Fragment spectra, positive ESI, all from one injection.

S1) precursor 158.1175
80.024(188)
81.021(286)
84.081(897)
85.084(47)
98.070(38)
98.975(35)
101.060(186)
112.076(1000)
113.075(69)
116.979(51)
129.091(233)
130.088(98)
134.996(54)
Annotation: Main product ions: 129.091 C7H13O2+, 112.076 C6H10NO+, 84.081 C5H10N+. C8H16NO2+; most likely C8H15NO2 as [M+H]+. No structure assigned. Estimated probability 0.99.
Chance of each structure for C8H15NO2 [M+H]+: 0.30 ethyl piperidine-3-carboxylate, CCOC(=O)C1CCCNC1 | 0.30 ethyl piperidine-4-carboxylate, CCOC(=O)C1CCNCC1 | 0.40 other

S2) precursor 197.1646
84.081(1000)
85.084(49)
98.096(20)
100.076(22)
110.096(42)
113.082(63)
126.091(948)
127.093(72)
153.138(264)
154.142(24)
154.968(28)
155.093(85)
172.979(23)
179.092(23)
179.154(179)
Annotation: Ion formula C11H21N2O+; adduct and structure open. Estimated probability 0.97.

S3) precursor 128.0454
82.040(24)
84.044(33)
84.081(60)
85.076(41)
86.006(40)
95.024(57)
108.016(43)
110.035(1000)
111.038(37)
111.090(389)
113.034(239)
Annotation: C4H6N3O2+; most likely C4H5N3O2 as [M+H]+. No structure assigned. Estimated probability 0.98.

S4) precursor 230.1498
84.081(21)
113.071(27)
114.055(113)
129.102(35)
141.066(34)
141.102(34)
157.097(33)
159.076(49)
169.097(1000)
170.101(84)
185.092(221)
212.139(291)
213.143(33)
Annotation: Assigned ions: 212.139 C10H18N3O2+, 185.092 C8H13N2O3+, 169.097 C8H13N2O2+, 114.055 C5H8NO2+. C10H20N3O3+; most likely C10H19N3O3 as [M+H]+. No structure assigned. Estimated probability 0.79.

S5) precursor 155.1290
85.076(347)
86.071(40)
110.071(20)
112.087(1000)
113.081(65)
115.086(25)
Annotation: C7H15N4+; most likely C7H14N4 as [M+H]+. No structure assigned. Estimated probability 0.97.
Chance of each structure: 0.39 1,3,6,8-tetrazatricyclo[4.3.1.13,8]undecane, C1CN2CN3CN1CN(C2)C3 as [M+H]+ | 0.08 2-methyl-1,3,5,7-tetrazatricyclo[3.3.1.13,7]decane, CC1N2CN3CN(C2)CN1C3 as [M+H]+ | 0.05 1-methyl-3,5,7-triaza-1-azoniatricyclo[3.3.1.13,7]decane, C[N+]12CN3CN(CN(C3)C1)C2 as [M]+ | 0.48 other

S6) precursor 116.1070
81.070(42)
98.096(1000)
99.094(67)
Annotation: Main product ions: 98.096 C6H12N+, 81.070 C6H9+. Ion formula C6H14NO+; adduct and structure open. Estimated probability 1.00.

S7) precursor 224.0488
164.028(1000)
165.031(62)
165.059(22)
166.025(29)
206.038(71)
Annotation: Fragments: 206.038 C9H8N3OS+, 164.028 C7H6N3S+. Formula C9H9N3O2S ([M+H]+), rings plus double bonds: 7. No structure assigned.

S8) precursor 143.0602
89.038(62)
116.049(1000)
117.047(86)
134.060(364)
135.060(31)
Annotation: Fragment formulas: 116.049 C8H6N+, 89.038 C7H5+. Ion formula C9H7N2+; adduct and structure open. May be an in-source fragment. Estimated probability 1.00.

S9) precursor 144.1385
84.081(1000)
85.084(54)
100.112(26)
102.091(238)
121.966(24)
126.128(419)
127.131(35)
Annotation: Assigned ions: 126.128 C8H16N+, 84.081 C5H10N+. C8H18NO+; most likely C8H17NO as [M+H]+. No structure assigned. Estimated probability 0.95.

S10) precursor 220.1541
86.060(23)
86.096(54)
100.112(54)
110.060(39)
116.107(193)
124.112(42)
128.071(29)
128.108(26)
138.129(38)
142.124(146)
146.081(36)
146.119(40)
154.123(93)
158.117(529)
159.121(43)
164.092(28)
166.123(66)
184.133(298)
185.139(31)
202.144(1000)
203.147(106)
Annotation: C10H22NO4+; most likely C10H21NO4 as [M+H]+. No structure assigned. Estimated probability 1.00.
Chance of each structure for C10H21NO4 [M+H]+: 0.32 Miglustat, CCCCN1CC(O)C(O)C(O)C1CO | 0.11 1-butyl-5-(hydroxymethyl)-2-methylpyrrolidine-2,3,4-triol, CCCCN1C(CO)C(O)C(O)C1(C)O | 0.10 1-butyl-3-(hydroxymethyl)piperidine-3,4,5-triol, CCCCN1CC(O)C(O)C(O)(CO)C1 | 0.03 CCCCN1CC(CO)C(O)C(O)C1O (in silico) | 0.44 other

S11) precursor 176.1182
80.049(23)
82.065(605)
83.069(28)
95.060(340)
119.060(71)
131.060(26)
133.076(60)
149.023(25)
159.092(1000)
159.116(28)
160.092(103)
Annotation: C10H14N3+; most likely C10H13N3 as [M+H]+. No structure assigned. Estimated probability 0.99.
Chance of each structure for C10H13N3 [M+H]+: 0.19 2-pyridin-2-yl-2,5-diazabicyclo[2.2.1]heptane, c1ccc(N2CC3CC2CN3)nc1 | 0.81 other

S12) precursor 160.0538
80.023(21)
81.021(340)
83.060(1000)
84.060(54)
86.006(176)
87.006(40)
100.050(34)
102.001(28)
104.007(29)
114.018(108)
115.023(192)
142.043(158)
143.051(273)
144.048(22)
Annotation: C5H10N3OS+; most likely C5H9N3OS as [M+H]+. No structure assigned. Estimated probability 0.96.
Chance of each structure for C5H9N3OS [M+H]+: 0.13 ON1CC2NC(=S)NC2C1 | 0.03 CC(CO)c1nnc(N)s1 (in silico) | 0.84 other

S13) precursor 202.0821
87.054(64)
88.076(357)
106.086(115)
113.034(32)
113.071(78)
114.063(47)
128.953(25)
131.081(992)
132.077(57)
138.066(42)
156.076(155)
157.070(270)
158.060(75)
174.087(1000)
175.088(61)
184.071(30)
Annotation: Fragment formulas: 174.087 C6H12N3O3+, 131.081 C5H11N2O2+. C7H12N3O4+; most likely C7H11N3O4 as [M+H]+. No structure assigned. Estimated probability 0.79.
Chance of each structure for C7H11N3O4 [M+H]+: 0.20 O=C1N=C(N(CCO)CCO)NC1=O (in silico) | 0.05 2-[2-(2-hydroxyethoxy)ethylimino]imidazolidine-4,5-dione, O=C1NC(=NCCOCCO)NC1=O | 0.75 other

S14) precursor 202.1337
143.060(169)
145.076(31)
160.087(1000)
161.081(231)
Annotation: Fragment formulas: 160.087 C9H10N3+, 143.060 C9H7N2+. Ion formula C12H16N3+; adduct and structure open. Estimated probability 0.98.
Chance of each structure: 0.30 Cimaterol, CC(C)NCC(O)c1ccc(N)c(C#N)c1 as [M+H-H2O]+ | 0.05 6-methyl-N-propylquinazolin-4-amine, CCCNc1ncnc2ccc(C)cc12 as [M+H]+ | 0.04 3-methyl-N-propan-2-ylquinoxalin-2-amine, Cc1nc2ccccc2nc1NC(C)C as [M+H]+ | 0.61 other

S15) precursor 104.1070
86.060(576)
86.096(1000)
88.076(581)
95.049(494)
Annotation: Assigned ions: 88.076 C4H10NO+, 86.096 C5H12N+. Ion formula C5H14NO+; adduct and structure open. Estimated probability 1.00.

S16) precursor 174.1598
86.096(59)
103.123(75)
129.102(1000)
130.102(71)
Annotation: Fragments: 129.102 C6H13N2O+, 103.123 C5H15N2+, 86.096 C5H12N+. Ion formula C8H20N3O+; adduct and structure open. Estimated probability 1.00.
Chance of each structure for C8H19N3O [M+H]+: 0.20 1-[3-(dimethylamino)propyl]-3-ethylurea, CCNC(=O)NCCCN(C)C | 0.80 other

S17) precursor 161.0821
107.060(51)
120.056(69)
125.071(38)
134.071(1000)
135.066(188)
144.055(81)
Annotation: Peaks explained: 144.055 C8H6N3+, 135.066 C6H7N4+, 134.071 C7H8N3+, 120.056 C6H6N3+. Ion formula C8H9N4+; adduct and structure open. Estimated probability 0.99.

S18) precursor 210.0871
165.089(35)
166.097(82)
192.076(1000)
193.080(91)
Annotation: Main product ions: 192.076 C9H10N3O2+, 166.097 C8H12N3O+. C9H12N3O3+; most likely C9H11N3O3 as [M+H]+. No structure assigned. Estimated probability 0.89.

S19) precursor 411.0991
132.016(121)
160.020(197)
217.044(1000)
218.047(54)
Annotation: Ion formula C12H12N12NaO4+; adduct and structure open. Estimated probability 0.92.

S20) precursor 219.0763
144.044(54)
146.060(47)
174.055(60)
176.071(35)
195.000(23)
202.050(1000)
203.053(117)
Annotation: Fragment formulas: 202.050 C11H8NO3+, 174.055 C10H8NO2+. C11H11N2O3+; most likely C11H10N2O3 as [M+H]+. No structure assigned. Estimated probability 0.89.
